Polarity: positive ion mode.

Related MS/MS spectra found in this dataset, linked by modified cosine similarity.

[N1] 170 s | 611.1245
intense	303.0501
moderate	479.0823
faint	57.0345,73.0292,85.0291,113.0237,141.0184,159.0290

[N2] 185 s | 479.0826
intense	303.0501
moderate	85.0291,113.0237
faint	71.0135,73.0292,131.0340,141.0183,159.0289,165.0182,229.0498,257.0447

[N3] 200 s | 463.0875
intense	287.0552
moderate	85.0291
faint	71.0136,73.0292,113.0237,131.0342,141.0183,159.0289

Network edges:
N3 to N2: +15.9951, +O
N2 to N1: +132.0419, +C5H8O4

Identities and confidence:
N2: Neutral formula C21H18O13 ([M+H]+); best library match Quercetin-3-O-glucuronide, SMILES O=C(O)C1OC(Oc2c(-c3ccc(O)c(O)c3)oc3cc(O)cc(O)c3c2=O)C(O)C(O)C1O. Regioisomers cannot be ruled out by MS2. Compound class: Flavonoids.
N3: Neutral losses: C6H8O6 (an anhydro-hexuronic acid) to 287.0552. C21H18O12, seen as [M+H]+. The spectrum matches Kaempferol 3-glucuronide, O=C(O)C1OC(Oc2c(-c3ccc(O)cc3)oc3cc(O)cc(O)c3c2=O)C(O)C(O)C1O (MSI level 2). No standard was run, so an isomer is possible. Belongs to Phenylpropanoids and polyketides / Flavonoids.
N1: Peaks explained: 303.0501 C15H11O7+, 141.0184 C6H5O4+, 113.0237 C5H5O3+, 85.0291 C4H5O2+, 73.0292 C3H5O2+, 57.0345 C3H5O+. Level 3: related to the [M+H]+ ion of Quercetin 3-xylosyl-(1->2)-alpha-L-arabinofuranoside, O=c1c(OC2OC(CO)C(O)C2OC2OCC(O)C(O)C2O)c(-c2ccc(O)c(O)c2)oc2cc(O)cc(O)c12, with +CO2 (+43.9898 Da). 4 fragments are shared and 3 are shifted. Formula C26H26O17, [M+H]+. Suggests a carboxyl group added. The link is tentative.
